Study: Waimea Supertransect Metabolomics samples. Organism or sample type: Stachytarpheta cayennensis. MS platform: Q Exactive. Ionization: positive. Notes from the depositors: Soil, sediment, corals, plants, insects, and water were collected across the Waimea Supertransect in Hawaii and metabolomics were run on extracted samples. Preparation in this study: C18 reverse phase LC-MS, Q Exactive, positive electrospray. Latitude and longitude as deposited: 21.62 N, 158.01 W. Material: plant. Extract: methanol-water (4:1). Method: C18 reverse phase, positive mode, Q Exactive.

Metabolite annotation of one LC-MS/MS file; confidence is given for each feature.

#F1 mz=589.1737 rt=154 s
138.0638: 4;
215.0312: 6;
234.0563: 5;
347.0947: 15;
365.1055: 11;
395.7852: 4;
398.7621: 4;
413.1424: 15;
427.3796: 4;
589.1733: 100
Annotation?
C23H34NaO16+; most likely C23H34O16 as [M+Na]+. No structure assigned. (p = 0.94).
Assigned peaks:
- 589.1733 = C23H34NaO16+ (precursor)
- 413.1424 = C17H26NaO10+
- 365.1055 = C12H22NaO11+
- 347.0947 = C12H20NaO10+
- 215.0312 = C10H8NaO4+

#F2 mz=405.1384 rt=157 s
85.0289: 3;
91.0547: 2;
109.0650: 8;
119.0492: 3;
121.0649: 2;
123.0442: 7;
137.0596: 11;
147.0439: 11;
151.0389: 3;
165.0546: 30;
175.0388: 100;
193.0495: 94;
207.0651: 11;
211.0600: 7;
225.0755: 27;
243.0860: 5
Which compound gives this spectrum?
C17H25O11+; most likely C17H24O11 as [M+H]+. No structure assigned. Likely class: Prenol lipids. (p = 0.97).
Possible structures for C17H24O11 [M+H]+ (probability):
- COC(=O)C1=COC(OC2OC(CO)C(O)C(O)C2O)C2C1C(=O)CC2(C)O (in silico) 9%
- 5,9-epi-7,8-didehydropenstemoside, COC(=O)C1=COC(OC2OC(CO)C(O)C(O)C2O)C2C(C)=CC(O)C12O 7%
- Feretoside, COC(=O)C1=COC(OC2OC(CO)C(O)C(O)C2O)C2C(CO)=CC(O)C12 7%
- COC(=O)C1=COC(OC2OC(CO)C(O)C(O)C2O)C2C1=CC(O)C2(C)O 4%
- COC(=O)C1=COC(OC2OC(CO)C(O)C(O)C2O)C2C1(O)CC1OC12C 3%
- not listed 70%
Assigned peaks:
- 243.0860 = C11H15O6+
- 225.0755 = C11H13O5+
- 211.0600 = C10H11O5+
- 207.0651 = C11H11O4+
- 193.0495 = C10H9O4+
- 175.0388 = C10H7O3+
- 165.0546 = C9H9O3+
- 147.0439 = C9H7O2+
- 137.0596 = C8H9O2+
- 123.0442 = C7H7O2+
- 109.0650 = C7H9O+

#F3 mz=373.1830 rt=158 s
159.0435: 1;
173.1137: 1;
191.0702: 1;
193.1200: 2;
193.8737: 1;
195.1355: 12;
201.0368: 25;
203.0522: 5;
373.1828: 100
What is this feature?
C16H30NaO8+; most likely C16H30O8 as [M+Na]+. No structure assigned. Likely class: Fatty Acyls. (p = 1.00).
Assigned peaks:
- 373.1828 = C16H30NaO8+ (precursor)
- 203.0522 = C6H12NaO6+
- 201.0368 = C6H10NaO6+
- 195.1355 = C10H20NaO2+
- 193.1200 = C10H18NaO2+
- 191.0702 = C11H11O3+

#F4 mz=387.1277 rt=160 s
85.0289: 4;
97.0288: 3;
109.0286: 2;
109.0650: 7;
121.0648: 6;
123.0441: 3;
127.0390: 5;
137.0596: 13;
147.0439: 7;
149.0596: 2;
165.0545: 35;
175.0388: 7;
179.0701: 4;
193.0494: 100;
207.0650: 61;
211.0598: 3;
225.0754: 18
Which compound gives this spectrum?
Best ion formula, uncertain: C17H23O10+. (p = 0.79).
Assigned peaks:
- 225.0754 = C11H13O5+
- 207.0650 = C11H11O4+
- 193.0494 = C10H9O4+
- 175.0388 = C10H7O3+
- 165.0545 = C9H9O3+
- 147.0439 = C9H7O2+
- 137.0596 = C8H9O2+
- 127.0390 = C6H7O3+
- 121.0648 = C8H9O+
- 109.0650 = C7H9O+

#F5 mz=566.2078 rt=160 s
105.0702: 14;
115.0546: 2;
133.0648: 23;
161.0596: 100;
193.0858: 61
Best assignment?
C23H36NO15+; most likely C23H32O15 as [M+NH4]+. No structure assigned. (p = 0.99).
Assigned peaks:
- 193.0858 = C11H13O3+
- 161.0596 = C10H9O2+
- 133.0648 = C9H9O+
- 105.0702 = C8H9+

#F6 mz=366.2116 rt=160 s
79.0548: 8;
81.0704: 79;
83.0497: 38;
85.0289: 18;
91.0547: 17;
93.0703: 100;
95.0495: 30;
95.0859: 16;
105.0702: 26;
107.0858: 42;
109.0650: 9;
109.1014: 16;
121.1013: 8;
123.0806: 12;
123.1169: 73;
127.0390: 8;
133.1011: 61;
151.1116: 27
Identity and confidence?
C16H32NO8+; most likely C16H28O8 as [M+NH4]+. No structure assigned. (p = 0.99).
Assigned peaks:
- 151.1116 = C10H15O+
- 133.1011 = C10H13+
- 127.0390 = C6H7O3+
- 123.1169 = C9H15+
- 123.0806 = C8H11O+
- 121.1013 = C9H13+
- 109.1014 = C8H13+
- 109.0650 = C7H9O+
- 107.0858 = C8H11+
- 105.0702 = C8H9+
- 95.0859 = C7H11+
- 95.0495 = C6H7O+
- 93.0703 = C7H9+
- 91.0547 = C7H7+
- 85.0289 = C4H5O2+
- 83.0497 = C5H7O+
- 81.0704 = C6H9+
- 79.0548 = C6H7+

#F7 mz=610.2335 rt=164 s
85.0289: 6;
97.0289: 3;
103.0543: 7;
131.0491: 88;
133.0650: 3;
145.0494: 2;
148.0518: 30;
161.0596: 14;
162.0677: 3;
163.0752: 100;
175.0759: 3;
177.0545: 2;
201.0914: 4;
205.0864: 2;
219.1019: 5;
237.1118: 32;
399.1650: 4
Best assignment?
C25H40NO16+; most likely C25H36O16 as [M+NH4]+. No structure assigned. (p = 0.98).
Possible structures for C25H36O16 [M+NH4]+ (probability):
- COc1cc(C=CCO)ccc1OC(COC1OC(CO)C(O)C(O)C1O)COC1OC(C(=O)O)C(O)C(O)C1O (in silico) 7%
- COc1cc(C=CCOC2OC(C(=O)O)C(O)C(O)C2O)ccc1OC(CO)COC1OC(CO)C(O)C(O)C1O (in silico) 4%
- not listed 89%
Assigned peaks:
- 237.1118 = C13H17O4+
- 219.1019 = C13H15O3+
- 163.0752 = C10H11O2+
- 161.0596 = C10H9O2+
- 148.0518 = C9H8O2+•
- 131.0491 = C9H7O+
- 103.0543 = C8H7+
- 85.0289 = C4H5O2+

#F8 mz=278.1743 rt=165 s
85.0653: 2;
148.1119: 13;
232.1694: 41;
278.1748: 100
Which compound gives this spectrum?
Ion formula C16H24NO3+; adduct and structure open. (p = 0.96).
Assigned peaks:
- 278.1748 = C16H24NO3+ (precursor)
- 232.1694 = C15H22NO+
- 148.1119 = C10H14N+
- 85.0653 = C5H9O+

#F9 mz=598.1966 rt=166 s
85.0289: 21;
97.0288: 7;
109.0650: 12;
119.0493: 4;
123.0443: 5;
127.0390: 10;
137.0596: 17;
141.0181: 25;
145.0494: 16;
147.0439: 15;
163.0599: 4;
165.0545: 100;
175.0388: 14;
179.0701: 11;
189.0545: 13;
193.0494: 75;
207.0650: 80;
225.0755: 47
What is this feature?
C23H36NO17+; most likely C23H32O17 as [M+NH4]+. No structure assigned. (p = 0.99).
Assigned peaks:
- 225.0755 = C11H13O5+
- 207.0650 = C11H11O4+
- 193.0494 = C10H9O4+
- 189.0545 = C11H9O3+
- 179.0701 = C10H11O3+
- 175.0388 = C10H7O3+
- 165.0545 = C9H9O3+
- 163.0599 = C6H11O5+
- 147.0439 = C9H7O2+
- 145.0494 = C6H9O4+
- 141.0181 = C6H5O4+
- 137.0596 = C8H9O2+
- 127.0390 = C6H7O3+
- 123.0443 = C7H7O2+
- 109.0650 = C7H9O+
- 97.0288 = C5H5O2+
- 85.0289 = C4H5O2+

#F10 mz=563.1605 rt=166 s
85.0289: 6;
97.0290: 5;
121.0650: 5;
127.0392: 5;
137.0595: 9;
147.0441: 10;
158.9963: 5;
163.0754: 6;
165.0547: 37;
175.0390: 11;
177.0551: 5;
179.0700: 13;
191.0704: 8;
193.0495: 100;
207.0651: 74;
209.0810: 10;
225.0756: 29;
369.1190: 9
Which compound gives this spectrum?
Ion formula C23H31O16+; adduct and structure open. (p = 0.98).
Assigned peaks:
- 369.1190 = C17H21O9+
- 225.0756 = C11H13O5+
- 209.0810 = C11H13O4+
- 207.0651 = C11H11O4+
- 193.0495 = C10H9O4+
- 191.0704 = C11H11O3+
- 179.0700 = C10H11O3+
- 177.0551 = C10H9O3+
- 175.0390 = C10H7O3+
- 165.0547 = C9H9O3+
- 163.0754 = C10H11O2+
- 147.0441 = C9H7O2+
- 137.0595 = C8H9O2+
- 127.0392 = C6H7O3+
- 121.0650 = C8H9O+
- 97.0290 = C5H5O2+
- 85.0289 = C4H5O2+

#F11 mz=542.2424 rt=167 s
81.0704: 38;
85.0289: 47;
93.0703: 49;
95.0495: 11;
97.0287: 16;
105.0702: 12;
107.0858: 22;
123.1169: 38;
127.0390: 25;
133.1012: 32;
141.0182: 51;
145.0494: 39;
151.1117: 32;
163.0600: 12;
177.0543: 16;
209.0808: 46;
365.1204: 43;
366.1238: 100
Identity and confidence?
Ion formula C22H40NO14+; adduct and structure open. (p = 1.00).
Assigned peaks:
- 366.1238 = C10H24NO13+
- 209.0808 = C11H13O4+
- 177.0543 = C10H9O3+
- 163.0600 = C6H11O5+
- 151.1117 = C10H15O+
- 145.0494 = C6H9O4+
- 141.0182 = C6H5O4+
- 133.1012 = C10H13+
- 127.0390 = C6H7O3+
- 123.1169 = C9H15+
- 107.0858 = C8H11+
- 105.0702 = C8H9+
- 97.0287 = C5H5O2+
- 95.0495 = C6H7O+
- 93.0703 = C7H9+
- 85.0289 = C4H5O2+
- 81.0704 = C6H9+

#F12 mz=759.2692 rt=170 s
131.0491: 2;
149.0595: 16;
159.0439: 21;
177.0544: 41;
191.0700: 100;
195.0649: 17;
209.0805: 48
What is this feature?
Level 4: C34H46O19 | [M+H]+.
Assigned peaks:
- 209.0805 = C11H13O4+
- 195.0649 = C10H11O4+
- 191.0700 = C11H11O3+
- 177.0544 = C10H9O3+
- 159.0439 = C10H7O2+
- 149.0595 = C9H9O2+

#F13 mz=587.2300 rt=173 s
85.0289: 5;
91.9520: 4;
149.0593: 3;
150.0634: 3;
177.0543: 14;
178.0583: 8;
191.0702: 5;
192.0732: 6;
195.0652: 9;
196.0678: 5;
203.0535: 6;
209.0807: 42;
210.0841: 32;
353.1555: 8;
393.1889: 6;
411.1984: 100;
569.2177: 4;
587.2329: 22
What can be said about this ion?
C25H40NaO14+; most likely C25H40O14 as [M+Na]+. No structure assigned. (p = 0.98).
Assigned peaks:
- 587.2329 = C25H40NaO14+ (precursor)
- 411.1984 = C19H32NaO8+
- 393.1889 = C19H30NaO7+
- 209.0807 = C11H13O4+
- 203.0535 = C6H12NaO6+
- 195.0652 = C10H11O4+
- 191.0702 = C11H11O3+
- 177.0543 = C10H9O3+
- 85.0289 = C4H5O2+

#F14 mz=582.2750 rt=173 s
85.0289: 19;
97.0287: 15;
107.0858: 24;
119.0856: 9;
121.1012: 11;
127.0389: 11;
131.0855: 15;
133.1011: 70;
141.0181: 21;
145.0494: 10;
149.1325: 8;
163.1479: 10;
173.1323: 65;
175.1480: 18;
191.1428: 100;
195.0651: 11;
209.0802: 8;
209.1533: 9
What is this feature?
C25H44NO14+; most likely C25H40O14 as [M+NH4]+. No structure assigned. (p = 0.80).
Assigned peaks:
- 209.1533 = C13H21O2+
- 209.0802 = C11H13O4+
- 195.0651 = C10H11O4+
- 191.1428 = C13H19O+
- 175.1480 = C13H19+
- 173.1323 = C13H17+
- 163.1479 = C12H19+
- 149.1325 = C11H17+
- 145.0494 = C6H9O4+
- 141.0181 = C6H5O4+
- 133.1011 = C10H13+
- 131.0855 = C10H11+
- 127.0389 = C6H7O3+
- 121.1012 = C9H13+
- 119.0856 = C9H11+
- 107.0858 = C8H11+
- 97.0287 = C5H5O2+
- 85.0289 = C4H5O2+

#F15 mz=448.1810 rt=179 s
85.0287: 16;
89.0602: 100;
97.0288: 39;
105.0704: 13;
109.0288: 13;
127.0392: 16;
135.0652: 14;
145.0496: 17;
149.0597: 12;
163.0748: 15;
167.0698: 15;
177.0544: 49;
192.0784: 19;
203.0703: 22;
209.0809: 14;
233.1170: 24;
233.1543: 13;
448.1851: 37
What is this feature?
C19H30NO11+; most likely C19H26O11 as [M+NH4]+. No structure assigned. (p = 0.92).
Assigned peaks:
- 448.1851 = C19H30NO11+ (precursor)
- 233.1543 = C15H21O2+
- 233.1170 = C14H17O3+
- 209.0809 = C11H13O4+
- 203.0703 = C12H11O3+
- 192.0784 = C11H12O3+•
- 177.0544 = C10H9O3+
- 167.0698 = C9H11O3+
- 163.0748 = C10H11O2+
- 149.0597 = C9H9O2+
- 145.0496 = C6H9O4+
- 135.0652 = C5H11O4+
- 127.0392 = C6H7O3+
- 109.0288 = C6H5O2+
- 105.0704 = C8H9+
- 97.0288 = C5H5O2+
- 89.0602 = C4H9O2+
- 85.0287 = C4H5O2+

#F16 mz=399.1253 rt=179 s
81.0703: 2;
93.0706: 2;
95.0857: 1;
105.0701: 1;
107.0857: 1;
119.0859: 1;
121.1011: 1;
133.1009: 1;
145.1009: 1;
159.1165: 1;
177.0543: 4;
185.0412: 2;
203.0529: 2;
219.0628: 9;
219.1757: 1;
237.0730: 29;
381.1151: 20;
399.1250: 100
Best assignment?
C16H24NaO10+; most likely C16H24O10 as [M+Na]+. No structure assigned. (p = 0.96).
Assigned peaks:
- 399.1250 = C16H24NaO10+ (precursor)
- 381.1151 = C16H22NaO9+
- 237.0730 = C10H14NaO5+
- 219.0628 = C10H12NaO4+
- 203.0529 = C6H12NaO6+
- 185.0412 = C6H10NaO5+
- 177.0543 = C10H9O3+
- 159.1165 = C12H15+
- 145.1009 = C11H13+
- 121.1011 = C9H13+
- 119.0859 = C9H11+
- 107.0857 = C8H11+
- 105.0701 = C8H9+
- 95.0857 = C7H11+
- 93.0706 = C7H9+
- 81.0703 = C6H9+

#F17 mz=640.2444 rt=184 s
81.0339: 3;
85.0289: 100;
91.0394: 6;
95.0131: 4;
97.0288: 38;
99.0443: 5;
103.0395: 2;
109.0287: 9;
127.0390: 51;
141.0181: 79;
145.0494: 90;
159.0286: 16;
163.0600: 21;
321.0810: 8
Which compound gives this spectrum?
C26H42NO17+; most likely C26H38O17 as [M+NH4]+. No structure assigned. Likely class: Organooxygen compounds. (p = 0.99).
Assigned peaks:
- 321.0810 = C12H17O10+
- 163.0600 = C6H11O5+
- 159.0286 = C6H7O5+
- 145.0494 = C6H9O4+
- 141.0181 = C6H5O4+
- 127.0390 = C6H7O3+
- 109.0287 = C6H5O2+
- 99.0443 = C5H7O2+
- 97.0288 = C5H5O2+
- 91.0394 = C3H7O3+
- 85.0289 = C4H5O2+

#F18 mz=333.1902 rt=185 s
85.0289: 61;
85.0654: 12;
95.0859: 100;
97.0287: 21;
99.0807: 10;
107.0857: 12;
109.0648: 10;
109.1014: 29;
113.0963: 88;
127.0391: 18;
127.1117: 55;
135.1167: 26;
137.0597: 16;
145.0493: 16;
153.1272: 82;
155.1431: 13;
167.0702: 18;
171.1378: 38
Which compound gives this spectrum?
Ion formula C16H29O7+; adduct and structure open. (p = 1.00).
Assigned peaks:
- 171.1378 = C10H19O2+
- 167.0702 = C9H11O3+
- 155.1431 = C10H19O+
- 153.1272 = C10H17O+
- 145.0493 = C6H9O4+
- 137.0597 = C8H9O2+
- 135.1167 = C10H15+
- 127.1117 = C8H15O+
- 127.0391 = C6H7O3+
- 113.0963 = C7H13O+
- 109.1014 = C8H13+
- 109.0648 = C7H9O+
- 107.0857 = C8H11+
- 99.0807 = C6H11O+
- 97.0287 = C5H5O2+
- 95.0859 = C7H11+
- 85.0654 = C5H9O+
- 85.0289 = C4H5O2+

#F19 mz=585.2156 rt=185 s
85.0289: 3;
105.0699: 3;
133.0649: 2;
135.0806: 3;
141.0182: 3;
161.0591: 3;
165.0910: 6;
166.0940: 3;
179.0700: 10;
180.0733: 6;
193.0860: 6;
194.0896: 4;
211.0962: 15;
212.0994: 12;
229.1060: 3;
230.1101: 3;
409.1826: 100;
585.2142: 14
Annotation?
Ion formula C25H38NaO14+; adduct and structure open. This ion alone may not settle the call. (p = 0.96).
Assigned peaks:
- 585.2142 = C25H38NaO14+ (precursor)
- 409.1826 = C19H30NaO8+
- 211.0962 = C11H15O4+
- 193.0860 = C11H13O3+
- 179.0700 = C10H11O3+
- 165.0910 = C10H13O2+

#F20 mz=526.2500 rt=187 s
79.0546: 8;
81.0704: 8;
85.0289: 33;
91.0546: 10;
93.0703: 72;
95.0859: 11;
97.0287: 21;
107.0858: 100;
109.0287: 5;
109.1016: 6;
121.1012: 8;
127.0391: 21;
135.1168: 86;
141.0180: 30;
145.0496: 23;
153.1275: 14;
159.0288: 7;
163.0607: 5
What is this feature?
C22H40NO13+; most likely C22H36O13 as [M+NH4]+. No structure assigned. (p = 0.97).
Assigned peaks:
- 163.0607 = C6H11O5+
- 159.0288 = C6H7O5+
- 153.1275 = C10H17O+
- 145.0496 = C6H9O4+
- 141.0180 = C6H5O4+
- 135.1168 = C10H15+
- 127.0391 = C6H7O3+
- 121.1012 = C9H13+
- 109.1016 = C8H13+
- 109.0287 = C6H5O2+
- 107.0858 = C8H11+
- 97.0287 = C5H5O2+
- 95.0859 = C7H11+
- 93.0703 = C7H9+
- 91.0546 = C7H7+
- 85.0289 = C4H5O2+
- 81.0704 = C6H9+
- 79.0546 = C6H7+
